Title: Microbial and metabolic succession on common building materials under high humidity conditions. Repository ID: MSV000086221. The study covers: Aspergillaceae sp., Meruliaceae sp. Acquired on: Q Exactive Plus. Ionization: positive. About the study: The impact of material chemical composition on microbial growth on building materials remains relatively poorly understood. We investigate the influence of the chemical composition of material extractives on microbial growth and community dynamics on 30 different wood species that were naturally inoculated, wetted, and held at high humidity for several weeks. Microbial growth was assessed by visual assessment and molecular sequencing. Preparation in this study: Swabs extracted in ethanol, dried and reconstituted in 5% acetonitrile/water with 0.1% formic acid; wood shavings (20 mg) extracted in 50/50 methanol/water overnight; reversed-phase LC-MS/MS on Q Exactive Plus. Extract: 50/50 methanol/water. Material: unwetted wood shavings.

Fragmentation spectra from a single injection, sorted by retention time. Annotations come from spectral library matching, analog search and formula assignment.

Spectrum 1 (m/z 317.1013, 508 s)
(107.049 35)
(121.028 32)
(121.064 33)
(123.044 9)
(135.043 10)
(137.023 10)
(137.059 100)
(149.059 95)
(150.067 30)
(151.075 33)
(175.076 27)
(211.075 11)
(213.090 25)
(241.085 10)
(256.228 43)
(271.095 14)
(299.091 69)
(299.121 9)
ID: Main product ions: 149.059 C9H9O2+, 137.059 C8H9O2+. C17H17O6+; most likely C17H16O6 as [M+H]+. No structure assigned. (p = 0.93)

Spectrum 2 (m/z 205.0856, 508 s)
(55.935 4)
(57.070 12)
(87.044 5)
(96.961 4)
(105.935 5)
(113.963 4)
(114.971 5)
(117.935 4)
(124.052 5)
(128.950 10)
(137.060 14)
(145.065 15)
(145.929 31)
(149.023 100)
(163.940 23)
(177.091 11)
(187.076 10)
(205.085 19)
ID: Assigned ions: 149.023 C8H5O3+, 145.065 C10H9O+, 137.060 C8H9O2+. The ion is C12H13O3+. (p = 0.91).
Candidates, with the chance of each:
  c1ccc2c(c1)C1OC1COCC1OC21 as [M+H]+: 0.14
  Monobutyl phthalate, CCCCOC(=O)c1ccccc1C(=O)O as [M+H-H2O]+: 0.09
  5'-methylspiro[2-benzofuran-3,2'-oxolane]-1-one, CC1CCC2(OC(=O)c3ccccc32)O1 as [M+H]+: 0.06
  something else: 0.71

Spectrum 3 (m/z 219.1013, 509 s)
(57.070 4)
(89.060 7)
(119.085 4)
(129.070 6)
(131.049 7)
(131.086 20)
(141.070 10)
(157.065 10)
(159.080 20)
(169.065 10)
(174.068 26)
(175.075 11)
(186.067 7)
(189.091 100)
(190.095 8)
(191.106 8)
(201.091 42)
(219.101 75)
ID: Assigned ions: 201.091 C13H13O2+, 189.091 C12H13O2+, 131.086 C10H11+. The ion is C13H15O3+. (p = 1.00)

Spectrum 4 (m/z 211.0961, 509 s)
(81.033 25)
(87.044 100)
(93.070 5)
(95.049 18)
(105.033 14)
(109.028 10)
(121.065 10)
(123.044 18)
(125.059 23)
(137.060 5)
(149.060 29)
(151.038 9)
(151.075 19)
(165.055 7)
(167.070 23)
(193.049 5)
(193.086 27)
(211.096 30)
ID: Assigned ions: 193.086 C11H13O3+, 149.060 C9H9O2+, 87.044 C4H7O2+. The ion is C11H15O4+. (p = 0.99)

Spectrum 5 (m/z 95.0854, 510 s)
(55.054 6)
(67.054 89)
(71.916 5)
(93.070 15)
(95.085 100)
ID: The ion is C7H11+. May be an in-source fragment. (p = 0.99)

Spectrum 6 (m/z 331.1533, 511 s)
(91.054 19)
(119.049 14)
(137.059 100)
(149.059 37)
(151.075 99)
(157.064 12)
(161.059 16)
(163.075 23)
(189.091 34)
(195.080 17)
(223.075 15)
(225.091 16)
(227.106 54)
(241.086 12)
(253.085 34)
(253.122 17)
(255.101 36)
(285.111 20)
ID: Assigned ions: 227.106 C15H15O2+, 151.075 C9H11O2+, 137.059 C8H9O2+. C19H23O5+; most likely C19H22O5 as [M+H]+. No structure assigned. (p = 0.92)

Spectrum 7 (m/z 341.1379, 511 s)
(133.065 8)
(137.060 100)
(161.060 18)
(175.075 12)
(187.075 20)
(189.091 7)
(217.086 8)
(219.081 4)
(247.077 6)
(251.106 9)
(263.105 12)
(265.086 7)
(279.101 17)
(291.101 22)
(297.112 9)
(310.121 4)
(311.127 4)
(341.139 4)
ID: Fragments: 291.101 C19H15O3+, 187.075 C12H11O2+, 137.060 C8H9O2+. The ion is C20H21O5+. (p = 1.00)

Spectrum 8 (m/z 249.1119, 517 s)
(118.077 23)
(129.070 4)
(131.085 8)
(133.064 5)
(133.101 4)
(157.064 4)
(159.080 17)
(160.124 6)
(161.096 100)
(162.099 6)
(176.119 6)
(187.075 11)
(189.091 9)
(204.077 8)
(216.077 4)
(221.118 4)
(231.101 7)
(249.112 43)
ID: Peaks explained: 187.075 C12H11O2+, 161.096 C11H13O+, 159.080 C11H11O+. The ion is C14H17O4+. (p = 0.99)

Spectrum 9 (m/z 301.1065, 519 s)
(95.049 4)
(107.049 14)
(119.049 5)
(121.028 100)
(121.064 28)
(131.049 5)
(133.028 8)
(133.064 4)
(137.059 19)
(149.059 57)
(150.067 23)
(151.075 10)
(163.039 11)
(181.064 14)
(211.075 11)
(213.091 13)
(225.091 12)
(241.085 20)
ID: Main product ions: 241.085 C15H13O3+, 149.059 C9H9O2+, 137.059 C8H9O2+, 121.064 C8H9O+, 121.028 C7H5O2+, 107.049 C7H7O+. The ion is C17H17O5+. (p = 0.99).
Candidates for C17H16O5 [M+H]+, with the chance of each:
  COc1cc(C=C(C=O)Oc2ccccc2OC)ccc1O: 0.07
  COc1ccc(C2Oc3ccccc3C(=O)C2OC)cc1O: 0.04
  something else: 0.89

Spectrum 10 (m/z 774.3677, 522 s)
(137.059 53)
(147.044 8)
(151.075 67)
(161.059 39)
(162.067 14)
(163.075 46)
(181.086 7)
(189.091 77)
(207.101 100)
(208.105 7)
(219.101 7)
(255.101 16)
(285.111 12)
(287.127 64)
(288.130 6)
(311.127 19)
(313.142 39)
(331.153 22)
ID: Unknown.

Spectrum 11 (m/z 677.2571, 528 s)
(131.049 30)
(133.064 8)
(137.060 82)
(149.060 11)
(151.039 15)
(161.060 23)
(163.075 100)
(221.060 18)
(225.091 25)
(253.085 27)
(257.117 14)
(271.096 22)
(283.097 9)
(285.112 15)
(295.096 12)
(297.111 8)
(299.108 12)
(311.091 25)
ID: No annotation.

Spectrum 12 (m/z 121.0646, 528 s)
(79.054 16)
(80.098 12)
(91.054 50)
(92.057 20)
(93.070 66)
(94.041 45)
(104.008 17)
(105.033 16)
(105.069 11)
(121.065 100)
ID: Main product ions: 105.033 C7H5O+, 93.070 C7H9+, 91.054 C7H7+, 79.054 C6H7+. The ion is C8H9O+. May be an in-source fragment. (p = 0.99)

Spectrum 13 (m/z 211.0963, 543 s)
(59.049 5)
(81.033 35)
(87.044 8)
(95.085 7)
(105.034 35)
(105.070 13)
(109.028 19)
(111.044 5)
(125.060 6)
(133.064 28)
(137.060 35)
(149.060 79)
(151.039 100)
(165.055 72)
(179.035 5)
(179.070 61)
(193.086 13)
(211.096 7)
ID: Peaks explained: 165.055 C9H9O3+, 151.039 C8H7O3+, 149.060 C9H9O2+. The ion is C11H15O4+. (p = 1.00)

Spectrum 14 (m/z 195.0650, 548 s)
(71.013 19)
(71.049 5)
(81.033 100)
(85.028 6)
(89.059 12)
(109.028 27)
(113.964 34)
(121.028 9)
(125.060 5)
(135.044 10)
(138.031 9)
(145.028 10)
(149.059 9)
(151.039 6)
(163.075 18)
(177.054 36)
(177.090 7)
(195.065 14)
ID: Fragments: 177.054 C10H9O3+, 145.028 C9H5O2+, 135.044 C8H7O2+, 109.028 C6H5O2+, 81.033 C5H5O+, 71.013 C3H3O2+. C10H11O4+; most likely C10H10O4 as [M+H]+. No structure assigned. (p = 0.95)

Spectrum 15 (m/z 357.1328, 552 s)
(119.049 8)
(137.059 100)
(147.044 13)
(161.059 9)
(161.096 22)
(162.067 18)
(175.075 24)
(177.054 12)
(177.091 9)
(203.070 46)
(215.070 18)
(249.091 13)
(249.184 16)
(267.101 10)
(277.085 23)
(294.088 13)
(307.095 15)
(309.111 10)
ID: Fragment formulas: 203.070 C12H11O3+, 137.059 C8H9O2+. The ion is C20H21O6+. (p = 1.00)

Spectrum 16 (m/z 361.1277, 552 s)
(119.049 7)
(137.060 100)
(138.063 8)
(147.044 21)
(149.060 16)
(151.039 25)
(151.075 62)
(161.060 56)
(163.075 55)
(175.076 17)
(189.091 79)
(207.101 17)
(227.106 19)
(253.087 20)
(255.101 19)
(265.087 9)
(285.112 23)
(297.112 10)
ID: Peaks explained: 189.091 C12H13O2+, 137.060 C8H9O2+. The ion is C19H21O7+. (p = 0.99)

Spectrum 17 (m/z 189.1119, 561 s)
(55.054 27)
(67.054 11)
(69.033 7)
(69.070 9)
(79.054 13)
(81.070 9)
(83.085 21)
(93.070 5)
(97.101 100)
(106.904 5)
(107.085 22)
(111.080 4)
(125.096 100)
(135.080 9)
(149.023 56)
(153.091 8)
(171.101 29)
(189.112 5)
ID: The precursor loses H2O (water) to 171.101. [M+H]+ of Azelaic acid (C9H16O4); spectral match. O=C(O)CCCCCCCC(=O)O Lipid shorthand: FA 9:1;O2. (Lipids and lipid-like molecules / Fatty Acyls)

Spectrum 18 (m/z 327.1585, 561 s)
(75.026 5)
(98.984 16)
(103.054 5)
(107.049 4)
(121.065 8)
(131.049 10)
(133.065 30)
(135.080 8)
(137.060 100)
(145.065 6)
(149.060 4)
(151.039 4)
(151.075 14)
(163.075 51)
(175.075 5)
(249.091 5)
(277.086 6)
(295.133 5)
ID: Fragment formulas: 163.075 C10H11O2+, 151.075 C9H11O2+, 137.060 C8H9O2+, 133.065 C9H9O+. The ion is C20H23O4+. (p = 1.00).
Candidates, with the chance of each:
  Secoisolariciresinol, COc1cc(CC(CO)C(CO)Cc2ccc(O)c(OC)c2)ccc1O as [M+H-2H2O]+: 0.30
  COc1ccc2c(c1)CC(C1COc3ccc(OC)cc3C1)CO2 as [M+H]+: 0.03
  something else: 0.67

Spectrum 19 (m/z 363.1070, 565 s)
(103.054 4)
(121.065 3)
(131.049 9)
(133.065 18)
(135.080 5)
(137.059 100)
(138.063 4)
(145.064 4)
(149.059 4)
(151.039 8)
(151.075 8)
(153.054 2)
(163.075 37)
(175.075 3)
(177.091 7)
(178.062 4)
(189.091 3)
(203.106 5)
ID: Ion formula probably C18H19O8+. (p = 0.65)

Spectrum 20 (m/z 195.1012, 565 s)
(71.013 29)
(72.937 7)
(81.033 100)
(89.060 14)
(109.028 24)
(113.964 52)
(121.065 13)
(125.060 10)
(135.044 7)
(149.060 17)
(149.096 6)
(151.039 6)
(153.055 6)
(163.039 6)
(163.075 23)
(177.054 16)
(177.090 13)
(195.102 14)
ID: Fragment formulas: 81.033 C5H5O+, 71.013 C3H3O2+. The ion is C11H15O3+. May be an in-source fragment. (p = 0.99)

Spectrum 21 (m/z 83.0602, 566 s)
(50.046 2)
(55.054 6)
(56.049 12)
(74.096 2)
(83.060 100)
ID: C4H7N2+; most likely C4H6N2 as [M+H]+. No structure assigned. (p = 0.95).
Candidates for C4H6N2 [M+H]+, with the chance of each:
  Fomepizole, Cc1cn[nH]c1: 0.38
  4-methylimidazole, Cc1cnc[nH]1: 0.07
  something else: 0.55

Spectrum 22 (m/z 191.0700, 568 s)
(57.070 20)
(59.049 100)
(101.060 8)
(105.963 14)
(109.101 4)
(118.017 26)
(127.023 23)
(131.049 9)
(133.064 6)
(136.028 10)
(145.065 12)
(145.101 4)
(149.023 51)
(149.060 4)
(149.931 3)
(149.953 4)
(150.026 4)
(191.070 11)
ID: Main product ions: 149.023 C8H5O3+, 59.049 C3H7O+. The ion is C11H11O3+. (p = 0.97).
Candidates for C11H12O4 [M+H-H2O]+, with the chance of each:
  Methyl ferulate, COC(=O)C=Cc1ccc(O)c(OC)c1: 0.11
  something else: 0.89

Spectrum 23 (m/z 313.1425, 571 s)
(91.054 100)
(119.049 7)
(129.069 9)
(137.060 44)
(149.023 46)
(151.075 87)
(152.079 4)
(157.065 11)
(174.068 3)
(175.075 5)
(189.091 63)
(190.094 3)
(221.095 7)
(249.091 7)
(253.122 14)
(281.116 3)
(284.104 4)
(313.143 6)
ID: Ion formula probably C19H21O4+. May be an in-source fragment. (p = 0.89)

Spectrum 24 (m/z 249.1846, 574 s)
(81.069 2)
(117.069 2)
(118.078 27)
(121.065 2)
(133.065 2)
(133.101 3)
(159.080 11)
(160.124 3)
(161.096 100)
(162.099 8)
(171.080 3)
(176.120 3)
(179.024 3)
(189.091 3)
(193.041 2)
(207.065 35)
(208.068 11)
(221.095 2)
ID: The ion is C16H25O2+. May be an in-source fragment. (p = 0.98)

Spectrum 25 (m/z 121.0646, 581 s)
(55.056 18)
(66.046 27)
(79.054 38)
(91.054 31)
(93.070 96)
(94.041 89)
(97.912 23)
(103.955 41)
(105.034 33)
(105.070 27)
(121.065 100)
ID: Peaks explained: 105.034 C7H5O+, 93.070 C7H9+, 79.054 C6H7+. The ion is C8H9O+. May be an in-source fragment. (p = 1.00)

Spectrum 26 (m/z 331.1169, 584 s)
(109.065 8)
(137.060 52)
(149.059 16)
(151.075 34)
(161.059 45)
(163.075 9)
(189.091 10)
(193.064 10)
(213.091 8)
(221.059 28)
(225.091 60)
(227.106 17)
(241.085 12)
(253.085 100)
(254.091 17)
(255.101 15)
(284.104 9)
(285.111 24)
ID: Fragments: 253.085 C16H13O3+, 225.091 C15H13O2+, 161.059 C10H9O2+, 137.060 C8H9O2+. C18H19O6+; most likely C18H18O6 as [M+H]+. No structure assigned. (p = 0.96).
Candidates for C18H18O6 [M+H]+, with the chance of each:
  Ficusal, COc1cc(C2Oc3c(OC)cc(C=O)cc3C2CO)ccc1O: 0.34
  COc1cc(O)cc(C2Oc3c(OC)cc(C=O)cc3C2CO)c1: 0.05
  3,4-bis(4-hydroxy-3-methoxyphenyl)oxolan-2-one, COc1cc(C2COC(=O)C2c2ccc(O)c(OC)c2)ccc1O: 0.05
  something else: 0.56

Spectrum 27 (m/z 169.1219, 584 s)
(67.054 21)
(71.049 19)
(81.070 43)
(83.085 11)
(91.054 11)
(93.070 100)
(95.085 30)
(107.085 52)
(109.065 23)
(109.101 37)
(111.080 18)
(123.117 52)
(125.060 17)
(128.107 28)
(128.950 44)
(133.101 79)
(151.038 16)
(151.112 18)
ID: Fragments: 133.101 C10H13+, 93.070 C7H9+. C10H17O2+; most likely C10H16O2 as [M+H]+. No structure assigned. (p = 0.94)

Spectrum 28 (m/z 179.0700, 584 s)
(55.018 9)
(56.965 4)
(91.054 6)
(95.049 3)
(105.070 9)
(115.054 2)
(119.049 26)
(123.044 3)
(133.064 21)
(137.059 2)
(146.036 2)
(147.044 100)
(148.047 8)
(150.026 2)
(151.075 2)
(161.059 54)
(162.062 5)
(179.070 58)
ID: Neutral losses: H2O (water) to 161.059, CH4O (methanol) to 147.044. Characteristic ions: 147.044 coumaroyl acylium. Level 2: Coniferyl aldehyde | C10H10O3 | [M+H]+ | COc1cc(C=CC=O)ccc1O. (Phenols)

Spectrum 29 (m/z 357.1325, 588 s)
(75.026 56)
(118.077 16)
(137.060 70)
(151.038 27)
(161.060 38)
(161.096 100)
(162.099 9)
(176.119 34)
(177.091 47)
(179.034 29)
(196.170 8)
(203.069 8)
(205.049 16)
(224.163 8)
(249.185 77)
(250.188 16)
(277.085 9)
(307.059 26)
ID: Main product ions: 179.034 C9H7O4+, 177.091 C11H13O2+, 161.096 C11H13O+, 161.060 C10H9O2+, 151.038 C8H7O3+, 137.060 C8H9O2+. The ion is C20H21O6+. (p = 0.94)
